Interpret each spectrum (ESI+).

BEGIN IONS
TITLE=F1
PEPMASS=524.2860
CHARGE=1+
98.060 100 C5H8NO+
464.264 91 C25H38NO7+ (C2H4O2 lost)
446.254 88 C25H36NO6+ (C2H6O3 lost)
154.086 63 C8H12NO2+
268.154 33 C14H22NO4+
128.106 31 C7H14NO+
70.065 28 C4H8N+
428.243 27 C25H34NO5+ (C2H8O4 lost)
290.092 22
390.227 22 C22H32NO5+
110.096 22 C7H12N+
208.133 21 C12H18NO2+
332.221 19 C20H30NO3+
180.138 14 C11H18NO+
99.044 14 C5H7O2+
150.091 14 C9H12NO+
279.076 13
410.234 12 C25H32NO4+
END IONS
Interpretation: Ion C27H42NO9+, likely [M+H]+ of C27H41NO9; structure open. Estimated probability 0.88. RT 6.4 min.
Chance of each structure: CC(=O)OC(C)C=CC(=O)NC1CC(C)C(CC=C(C)C=CC2OC(C)(O)C(O)C3(CO3)C2O)OC1C as [M+H]+ (0.18); CC(=O)OC(C)C=CC(=O)NC1CC(C)C(CC=C(C)C=CC2OC(C)(O)C(O)C(O)(CO)C2O)OC1C as [M+H-H2O]+ (0.09); none of these (0.73)

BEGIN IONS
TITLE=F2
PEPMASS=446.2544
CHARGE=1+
335.237 100 C24H31O+
317.227 31 C24H29+
446.254 28 C25H36NO6+ precursor
253.159 28 C18H21O+
227.143 27 C16H19O+
209.133 25 C16H17+
76.039 19 C2H6NO2+
158.081 17 C7H12NO3+
235.148 17 C18H19+
211.148 15 C16H19+
98.060 15 C5H8NO+
410.269 14
261.164 13
199.148 13 C15H19+
70.065 12 C4H8N+
154.086 11 C8H12NO2+
157.101 11 C12H13+
353.247 10 C24H33O2+ (CH3NO4 lost)
END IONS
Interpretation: Composition C25H36NO6+; not identified further. Another ion of the same compound would help confirm this. Estimated probability 0.94. RT 6.4 min.

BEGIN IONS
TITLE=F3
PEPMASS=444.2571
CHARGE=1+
444.257 100 C26H38NO3S+ precursor
128.053 62 C6H10NS+
193.092 22 C11H15NS+•
311.200 10 C21H27O2+
426.248 5 C26H36NO2S+ (H2O lost)
100.021 5 C4H6NS+
319.242 5 C24H31+
194.100 5 C11H16NS+
164.038 4 C5H10NO3S+
140.053 3 C7H10NS+
70.065 3 C4H8N+
154.069 3 C8H12NS+
210.140 3
86.096 3 C5H12N+
233.154 3 C15H21O2+
230.101 3 C14H16NS+
132.065 3 C5H10NO3+
211.148 2
END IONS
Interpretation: Formula only (level 4): ion C26H38NO3S+; adduct uncertain. RT 6.6 min.

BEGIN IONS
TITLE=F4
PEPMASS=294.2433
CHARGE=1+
294.244 100 C18H32NO2+ precursor
136.112 73 C9H14N+
150.128 73 C10H16N+
178.160 44 C12H20N+
179.167 30
163.148 26 C12H19+
121.101 23 C9H13+
164.144 23 C11H18N+
107.086 20 C8H11+
93.070 17 C7H9+
250.181 15 C15H24NO2+ (C3H8 lost)
264.197 14 C16H26NO2+ (C2H6 lost)
69.070 13 C5H9+
108.081 13 C7H10N+
222.150 11 C13H20NO2+ (C5H12 lost)
88.039 10 C3H6NO2+
122.097 9 C8H12N+
137.120 8
END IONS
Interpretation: Ion C18H32NO2+, likely [M+H]+ of C18H31NO2; structure open. Class: Carboxylic acids and derivatives. Estimated probability 0.91. RT 6.6 min.

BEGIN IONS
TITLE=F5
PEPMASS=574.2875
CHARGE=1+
227.103 100 C10H15N2O4+
314.134 71 C13H20N3O6+
199.108 45 C9H15N2O3+
296.124 41 C13H18N3O5+
86.097 32 C5H12N+
207.113 31 C11H15N2O2+
120.081 27 C8H10N+
244.129 22 C10H18N3O4+
84.081 20 C5H10N+
461.201 15
443.190 15
235.108 13 C12H15N2O3+
433.206 13
415.197 11 C21H27N4O5+
546.287 10
348.191 8 C18H26N3O4+
192.102 8 C11H14NO2+
183.113 7 C9H15N2O2+
END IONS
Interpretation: Ion C28H40N5O8+, likely [M+H]+ of C28H39N5O8; structure open. Class: Carboxylic acids and derivatives. Estimated probability 0.98. RT 6.3 min.
Chance of each structure for C28H39N5O8 [M+H]+: CCC(C)C1NC(=O)C(Cc2ccccc2)NC(=O)C(CO)NC(=O)C(CCC(=O)O)NC(=O)C2CCCN2C1=O (in silico) (0.09); CC(C)CC1NC(=O)C(Cc2ccccc2)NC(=O)C(CO)NC(=O)C(CCC(=O)O)NC(=O)C2CCCN2C1=O (in silico) (0.03); none of these (0.88)

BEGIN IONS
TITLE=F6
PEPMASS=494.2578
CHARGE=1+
209.132 100 C16H17+
333.221 36 C24H29O+
126.022 36 C2H8NO3S+
351.231 28 C24H31O2+
227.143 12 C16H19O+
476.245 11 C26H38NO5S+ (H2O lost)
315.211 10 C24H27+
208.064 7 C7H14NO4S+
197.132 6 C15H17+
173.096 6 C12H13O+
199.148 6 C15H19+
155.086 5 C12H11+
189.087 5
275.179 5
119.086 5 C9H11+
215.143 4 C15H19O+
120.081 4 C8H10N+
223.148 4 C17H19+
END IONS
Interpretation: Composition C26H40NO6S+; not identified further. Estimated probability 0.97. RT 6.4 min.
Chance of each structure: CC(CCC(=O)NCCS(=O)(=O)O)C1CCC2C3C(O)CC4=CC(=O)CCC4(C)C3CC(O)C12C as [M+H-H2O]+ (in silico) (0.12); CC(CCC(=O)NCCS(=O)(=O)O)C1CCC2C3C=CC4=CC(=O)CCC4(C)C3CC(O)C12C as [M+H]+ (in silico) (0.09); none of these (0.79)

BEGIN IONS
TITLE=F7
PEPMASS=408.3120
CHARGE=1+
166.123 100 C10H16NO+
372.290 74 C24H38NO2+ (2 H2O lost)
390.301 61 C24H40NO3+ (H2O lost)
74.024 37 C2H4NO2+
194.118 26 C11H16NO2+
154.086 21 C8H12NO2+
70.065 21 C4H8N+
316.225 18
114.055 14 C5H8NO2+
95.086 13 C7H11+
109.101 11 C8H13+
149.133 11 C11H17+
121.101 11 C9H13+
135.117 10 C10H15+
81.070 10 C6H9+
107.085 10 C8H11+
309.258 10 C23H33+ (CH9NO4 lost)
215.180 10 C16H23+
END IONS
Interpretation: Ion C24H42NO4+, likely [M+H]+ of C24H41NO4; structure open. Class: Steroids and steroid derivatives. Estimated probability 0.95. RT 6.4 min.
Chance of each structure for C24H41NO4 [M+H]+: CC(CC(N)C(=O)O)C1CCC2C3CCC4CC(O)CCC4(C)C3CC(O)C12C (in silico) (0.05); CC(CC(N)C(=O)O)C1CCC2C3C(O)CC4CCCCC4(C)C3CC(O)C12C (0.04); CC(CC(N)C(=O)O)C1CCC2C3C(O)CC4CC(O)CCC4(C)C3CCC12C (in silico) (0.04); none of these (0.87)

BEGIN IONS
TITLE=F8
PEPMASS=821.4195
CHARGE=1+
821.417 100 C41H57N8O10+ precursor
429.212 49
793.420 46
337.222 45
183.149 35 C10H19N2O+
185.092 33 C8H13N2O3+
155.081 29 C7H11N2O2+
457.207 29
365.217 24
577.296 20
195.075 17 C7H9N5O2+•
213.086 15 C9H13N2O4+
252.134 15 C12H18N3O3+
310.139 15 C14H20N3O5+
167.081 13 C8H11N2O2+
172.111 9 C12H14N+
240.170 9 C12H22N3O2+
611.282 9 C30H39N6O8+
END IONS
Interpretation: Ion C41H57N8O10+, likely [M+H]+ of C41H56N8O10; structure open. Estimated probability 0.97. RT 6.6 min.

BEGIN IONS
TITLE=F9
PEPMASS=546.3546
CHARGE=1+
156.077 100 C6H10N3O2+
110.071 40 C5H8N3+
546.355 39 C30H48N3O6+ precursor
510.334 15 C30H44N3O4+ (2 H2O lost)
492.324 15 C30H42N3O3+ (3 H2O lost)
337.254 13 C24H33O+
86.096 10 C5H12N+
72.081 9 C4H10N+
528.346 8 C30H46N3O5+ (H2O lost)
84.081 8 C5H10N+
319.243 6 C24H31+
137.023 4 C7H5O3+
446.317 4 C29H40N3O+
159.092 4 C10H11N2+
120.080 3
229.155 3
86.060 2
129.102 2
END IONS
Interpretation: Ion C30H48N3O6+, likely [M+H]+ of C30H47N3O6; structure open. Class: Steroids and steroid derivatives. Estimated probability 0.95. RT 6.3 min.
Chance of each structure for C30H47N3O6 [M+H]+: His-CA, CC(CCC(=O)NC(Cc1cnc[nH]1)C(=O)O)C1CCC2C3C(O)CC4CC(O)CCC4(C)C3CC(O)C12C (0.14); His-bMCA, CC(CCC(=O)NC(Cc1cnc[nH]1)C(=O)O)C1CCC2C3C(O)C(O)C4CC(O)CCC4(C)C3CCC12C (in silico) (0.08); none of these (0.78)

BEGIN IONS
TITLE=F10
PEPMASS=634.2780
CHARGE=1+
159.092 100 C10H11N2+
391.177 25 C22H23N4O3+
245.092 24 C13H13N2O3+
244.108 17 C13H14N3O2+
132.081 12 C9H10N+
130.065 12 C9H8N+
374.150 10 C22H20N3O3+
216.113 9 C12H14N3O+
187.087 7 C11H11N2O+
170.060 7 C11H8NO+
86.096 7 C5H12N+
385.167 5 C23H21N4O2+
430.188 5 C24H24N5O3+
188.071 3
284.140 3
84.081 3
254.150 2
184.112 2
END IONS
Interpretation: Ion C35H36N7O5+, likely [M+H]+ of C35H35N7O5; structure open. Class: Polypeptides. Estimated probability 0.99. RT 6.4 min.

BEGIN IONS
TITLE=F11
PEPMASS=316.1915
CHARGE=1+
270.186 100 C18H24NO+ (CH2O2 lost)
119.073 58 C8H9N+•
120.081 29 C8H10N+
151.112 16 C10H15O+
105.070 13 C8H9+
132.081 12 C9H10N+
252.175 8 C18H22N+ (CH2O2 + H2O lost)
91.054 8 C7H7+
118.065 8 C8H8N+
103.054 8 C8H7+
81.070 6 C6H9+
150.128 6 C10H16N+
152.107 5 C9H14NO+
153.128 5 C10H17O+
79.054 5 C6H7+
109.065 5 C7H9O+
93.070 5 C7H9+
123.117 4 C9H15+
END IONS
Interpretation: Ion C19H26NO3+, likely [M+H]+ of C19H25NO3; structure open. Class: Carboxylic acids and derivatives. Estimated probability 0.87. RT 6.3 min.

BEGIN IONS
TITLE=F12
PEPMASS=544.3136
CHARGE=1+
273.160 100 C16H21N2O2+
272.161 58 C12H22N3O4+
245.165 40 C15H21N2O+
169.133 39 C9H17N2O+
188.143 31 C13H18N+
86.096 19 C5H12N+
72.081 18 C4H10N+
229.133 17 C14H17N2O+
197.128 16 C10H17N2O2+
431.229 15 C22H31N4O5+
120.081 13 C8H10N+
441.287 13 C25H37N4O3+
84.080 12 C5H10N+
257.130 11 C15H17N2O2+
469.281 11 C26H37N4O4+ (C2H5NO2 lost)
132.080 9 C9H10N+
137.023 8 C7H5O3+
127.086 8 C6H11N2O+
END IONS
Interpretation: Ion C28H42N5O6+, likely [M+H]+ of C28H41N5O6; structure open. Estimated probability 0.95. RT 6.4 min.

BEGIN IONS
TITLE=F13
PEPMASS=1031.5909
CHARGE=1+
462.267 100 C26H40NO4S+
337.253 30
480.277 22
319.242 11
498.288 9
126.022 7 C2H8NO3S+
227.143 5 C16H19O+
209.133 4
208.064 4
213.164 2
227.180 2
199.148 2
241.195 2
516.298 1
159.117 1
352.158 1
END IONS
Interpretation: Composition C52H91N2O14S2+; not identified further. Class: Steroids and steroid derivatives. Estimated probability 1.00. RT 6.5 min.
Chance of each structure for C26H45NO7S [2M+H]+: Taurocholic acid, CC(CCC(=O)NCCS(=O)(=O)O)C1CCC2C3C(O)CC4CC(O)CCC4(C)C3CC(O)C12C (0.30); none of these (0.70)

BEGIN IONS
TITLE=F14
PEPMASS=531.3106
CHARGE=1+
335.237 100
478.261 48 C26H40NO5S+ (2 H2O + NH3 lost)
460.251 42 C26H38NO4S+ (H9NO3 lost)
126.022 22 C2H8NO3S+
317.227 21
208.064 21 C7H14NO4S+
353.247 15
227.143 15 C16H19O+
253.159 15
235.148 9
378.174 7
496.273 6 C26H42NO6S+ (H2O + NH3 lost)
209.133 5
514.282 5 C26H44NO7S+ (NH3 lost)
199.148 4 C15H19+
229.159 4 C16H21O+
352.158 4
225.164 4
END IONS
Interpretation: Ion C26H47N2O7S+, likely [M+NH4]+ of C26H43NO7S; structure open. Class: Steroids and steroid derivatives. Estimated probability 0.98. RT 6.4 min.
Chance of each structure for C26H43NO7S [M+NH4]+: 7-oxo-taurodeoxycholate, CC(CCC(=O)NCCS(=O)(=O)O)C1CCC2C3C(=O)CC4CC(O)CCC4(C)C3CC(O)C12C (0.44); none of these (0.56)

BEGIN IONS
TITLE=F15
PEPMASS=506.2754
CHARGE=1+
446.254 100 C25H36NO6+ (C2H4O2 lost)
128.107 68 C7H14NO+
154.086 61 C8H12NO2+
98.060 51 C5H8NO+
110.096 32 C7H12N+
180.139 22 C11H18NO+
208.133 14 C12H18NO2+
268.155 12 C14H22NO4+
428.244 11 C25H34NO5+ (C2H6O3 lost)
99.044 10 C5H7O2+
70.065 10 C4H8N+
159.117 9 C12H15+
111.044 9 C6H7O2+
305.175 9 C18H25O4+
145.101 9 C11H13+
69.070 9 C5H9+
133.101 8 C10H13+
119.086 8 C9H11+
END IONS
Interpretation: Ion C27H40NO8+, likely [M+H]+ of C27H39NO8; structure open. Estimated probability 0.82. RT 6.4 min.

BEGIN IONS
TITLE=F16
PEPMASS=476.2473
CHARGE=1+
209.133 100 C16H17+
126.022 42 C2H8NO3S+
333.221 36 C24H29O+
351.232 20 C24H31O2+
281.227 15 C21H29+
305.227 11 C23H29+
227.143 11 C16H19O+
197.132 11 C15H17+
262.098 10
476.246 10 C26H38NO5S+ precursor
315.211 9 C24H27+
290.093 9
199.148 7 C15H19+
119.085 7 C9H11+
173.096 7 C12H13O+
223.148 6 C17H19+
211.148 6 C16H19+
155.085 5 C12H11+
END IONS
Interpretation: Composition C26H38NO5S+; not identified further. Estimated probability 0.95. RT 6.4 min.

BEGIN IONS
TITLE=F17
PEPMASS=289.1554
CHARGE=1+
188.071 100 C11H10NO2+
146.060 41 C9H8NO+
159.092 41 C10H11N2+
57.070 24 C4H9+
72.081 14
144.081 11 C10H10N+
187.123 9
130.065 9 C9H8N+
132.081 8 C9H10N+
215.118 8
205.098 6 C11H13N2O2+ (C5H8O lost)
118.065 5 C8H8N+
170.061 4 C11H8NO+
105.070 4
91.054 4
120.081 3
119.086 3
121.065 3
END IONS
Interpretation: Formula C16H20N2O3, ion [M+H]+. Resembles Trp-C5:0 (CCCCC(=O)NC(Cc1c[nH]c2ccccc12)C(=O)O) but not peak for peak; possibly an isomer. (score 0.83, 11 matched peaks). RT 6.5 min.

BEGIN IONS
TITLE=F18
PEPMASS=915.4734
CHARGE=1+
915.470 100 C46H63N10O10+ precursor
159.092 61 C10H11N2+
284.140 45 C16H18N3O2+
412.199 43
256.145 31 C15H18N3O+
470.219 27
130.065 25 C9H8N+
598.279 24
697.345 21
315.146 21 C16H19N4O3+
294.124 19 C17H16N3O2+
511.266 17
239.118 15 C15H15N2O+
170.060 15 C11H8NO+
669.351 12
298.120 9 C16H16N3O3+
125.071 7 C6H9N2O+
581.254 7 C36H37O7+
END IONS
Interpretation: Ion C46H63N10O10+, likely [M+H]+ of C46H62N10O10; structure open. Class: Polypeptides. Estimated probability 0.97. RT 6.3 min.

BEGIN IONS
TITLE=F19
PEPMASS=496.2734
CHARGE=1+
335.237 100 C24H31O+
126.022 83 C2H8NO3S+
208.064 65 C7H14NO4S+
478.261 27 C26H40NO5S+ (H2O lost)
317.226 26 C24H29+
460.251 26 C26H38NO4S+ (2 H2O lost)
197.132 22 C15H17+
353.247 21 C24H33O2+
227.143 18 C16H19O+
253.159 12 C18H21O+
209.133 11 C16H17+
235.148 11 C18H19+
211.148 9 C16H19+
223.148 8 C17H19+
225.164 8 C17H21+
199.148 8 C15H19+
241.159 7 C17H21O+
157.101 6 C12H13+
END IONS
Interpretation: Composition C26H42NO6S+; not identified further. Estimated probability 1.00. RT 6.4 min.

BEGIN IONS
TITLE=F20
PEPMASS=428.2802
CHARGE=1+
335.237 100 C24H31O+ (C2H7NO3 lost)
158.081 85 C7H12NO3+
76.039 49 C2H6NO2+
227.143 29 C16H19O+
317.227 28 C24H29+
428.280 27 C26H38NO4+ precursor
410.269 22 C26H36NO3+ (H2O lost)
253.159 22 C18H21O+
197.133 18 C15H17+
209.133 17 C16H17+
353.247 17 C24H33O2+ (C2H5NO2 lost)
235.148 15 C18H19+
211.148 15 C16H19+
199.148 12 C15H19+
225.164 10 C17H21+
187.112 10 C13H15O+
85.065 10 C5H9O+
241.159 9 C17H21O+
END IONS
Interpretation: Composition C26H38NO4+; not identified further. Class: Steroids and steroid derivatives. Estimated probability 1.00. RT 6.6 min.

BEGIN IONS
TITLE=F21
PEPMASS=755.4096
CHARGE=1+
456.225 100
569.308 91 C29H41N6O6+
541.313 69
217.134 67 C13H17N2O+
302.151 64 C16H20N3O3+
371.209 61 C20H27N4O3+
155.081 58 C7H11N2O2+
737.397 50 C37H53N8O8+ (H2O lost)
624.315 43
755.409 43 C37H55N8O9+ precursor
399.204 40
508.219 38 C26H30N5O6+
387.240 30 C21H31N4O3+
245.129 27 C14H17N2O2+
656.340 26 C32H46N7O8+ (C5H9NO lost)
428.230 24
451.198 23
127.087 19 C6H11N2O+
END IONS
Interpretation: Ion C37H55N8O9+, likely [M+H]+ of C37H54N8O9; structure open. Class: Carboxylic acids and derivatives. Estimated probability 0.99. RT 6.3 min.

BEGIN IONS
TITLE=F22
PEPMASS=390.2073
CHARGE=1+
226.159 100 C16H20N+
390.207 29 C25H28NO3+ precursor
123.044 20 C7H7O2+
119.049 12 C8H7O+
147.044 12 C9H7O2+
165.055 7 C9H9O3+
174.128 5 C12H16N+
243.171 4
231.149 3
95.049 2
196.112 1
91.054 1
132.081 1
84.081 1
105.070 1
259.145 1
120.081 1
END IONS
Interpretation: Best ion formula, uncertain: C25H28NO3+. Estimated probability 0.79. RT 6.6 min.

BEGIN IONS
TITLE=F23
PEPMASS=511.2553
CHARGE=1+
255.113 100 C15H15N2O2+
227.118 50 C14H15N2O+
283.108 24 C16H15N2O3+
229.155 13 C11H21N2O3+
70.065 9 C4H8N+
130.066 4 C9H8N+
380.161 4
183.149 1
END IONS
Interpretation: Ion C27H35N4O6+, likely [M+H]+ of C27H34N4O6; structure open. Estimated probability 0.95. RT 6.5 min.

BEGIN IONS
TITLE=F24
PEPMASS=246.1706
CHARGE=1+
74.060 100 C3H8NO+
120.066 75 C4H10NO3+
57.070 74 C4H9+
56.049 40 C3H6N+
102.055 39 C4H8NO2+
70.065 7 C4H8N+
74.024 5 C2H4NO2+
109.101 5 C8H13+
121.084 4
67.054 4 C5H7+
84.044 3
71.068 3
128.107 2
72.081 2
127.112 2
55.054 1
98.060 1
85.028 1
END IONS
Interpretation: Composition C12H24NO4+; not identified further. Class: Carboxylic acids and derivatives. Estimated probability 1.00. RT 6.3 min.

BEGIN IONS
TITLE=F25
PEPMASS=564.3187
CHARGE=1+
272.177 100
300.172 38
255.150 29 C16H19N2O+
265.156 20 C14H21N2O3+
159.092 15 C10H11N2+
187.087 13 C11H11N2O+
86.096 11 C5H12N+
200.144 11 C14H18N+
120.081 9 C8H10N+
504.260 8 C28H34N5O4+ (C3H8O lost)
486.248 8
130.065 8 C9H8N+
227.155 8 C15H19N2+
399.241 7
166.087 6 C9H12NO2+
84.081 6 C5H10N+
283.146 5
198.022 5
END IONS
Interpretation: Ion C31H42N5O5+, likely [M+H]+ of C31H41N5O5; structure open. Class: Polypeptides. Estimated probability 0.99. RT 6.3 min.

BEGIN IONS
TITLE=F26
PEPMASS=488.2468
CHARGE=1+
488.246 100 C27H38NO5S+ precursor
172.043 79 C7H10NO2S+
126.037 34 C6H8NS+
311.201 24 C21H27O2+
98.060 16 C5H8NO+
428.244 15 C25H34NO5+ (C2H4S lost)
154.086 10 C8H12NO2+
237.082 10 C12H15NO2S+•
70.065 10 C4H8N+
470.236 9 C27H36NO4S+ (H2O lost)
233.154 8 C15H21O2+
238.090 7 C12H16NO2S+
151.112 7 C10H15O+
229.156 6
197.133 6 C15H17+
183.117 6 C14H15+
184.043 5 C8H10NO2S+
274.091 5 C15H16NO2S+
END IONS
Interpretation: Level 4: C27H38NO5S+. RT 6.3 min.

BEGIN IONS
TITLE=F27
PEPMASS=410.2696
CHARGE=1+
335.237 100 C24H31O+ (C2H5NO2 lost)
253.159 47 C18H21O+
227.143 28 C16H19O+
211.148 20 C16H19+
209.133 17 C16H17+
317.227 17 C24H29+ (C2H7NO3 lost)
76.039 16 C2H6NO2+
235.149 16 C18H19+
199.148 12 C15H19+
158.081 12 C7H12NO3+
166.123 11 C10H16NO+
261.164 11 C20H21+
267.175 8 C19H23O+
279.175 8 C20H23O+
246.128 8
225.164 7 C17H21+
95.086 7 C7H11+
410.269 6 C26H36NO3+ precursor
END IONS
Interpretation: Best ion formula, uncertain: C26H36NO3+. Estimated probability 0.77. RT 6.6 min.

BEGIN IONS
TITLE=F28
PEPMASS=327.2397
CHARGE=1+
158.093 100 C6H12N3O2+
70.065 96 C4H8N+
175.119 52 C6H15N4O2+
116.071 50 C5H10NO2+
327.239 40 C16H31N4O3+ precursor
115.087 32 C5H11N2O+
112.087 30 C5H10N3+
60.056 22
268.191 17 C15H26NO3+ (CH5N3 lost)
135.117 17 C10H15+
130.098 13 C5H12N3O+
114.103 13 C5H12N3+
72.081 12 C4H10N+
93.070 11 C7H9+
67.054 11 C5H7+
71.049 9 C4H7O+
310.213 9 C16H28N3O3+ (NH3 lost)
107.086 8 C8H11+
END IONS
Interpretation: Ion C16H31N4O3+, likely [M+H]+ of C16H30N4O3; structure open. Class: Carboxylic acids and derivatives. Estimated probability 0.94. RT 6.3 min.

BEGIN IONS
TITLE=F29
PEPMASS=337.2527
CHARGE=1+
209.133 100 C16H17+
337.254 38 C24H33O+ precursor
227.144 35 C16H19O+
319.243 14 C24H31+ (H2O lost)
237.139 14
183.117 12 C14H15+
171.117 10 C13H15+
223.149 8 C17H19+
81.070 7 C6H9+
155.085 6 C12H11+
211.148 6 C16H19+
95.085 6 C7H11+
143.086 6 C11H11+
199.149 6 C15H19+
237.165 6 C18H21+
157.101 5 C12H13+
85.065 5 C5H9O+
225.164 5 C17H21+
END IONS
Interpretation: Best ion formula, uncertain: C24H33O+. Estimated probability 0.80. RT 6.5 min.

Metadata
Organism: Burkholderia
Acquired on: Orbitrap ID-X
Study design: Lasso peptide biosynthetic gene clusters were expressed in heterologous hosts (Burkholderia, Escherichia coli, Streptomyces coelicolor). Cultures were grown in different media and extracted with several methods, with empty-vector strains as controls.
Method: Orbitrap ID-X LC-MS/MS
Medium: 2S4G
Extract: butanol
Project: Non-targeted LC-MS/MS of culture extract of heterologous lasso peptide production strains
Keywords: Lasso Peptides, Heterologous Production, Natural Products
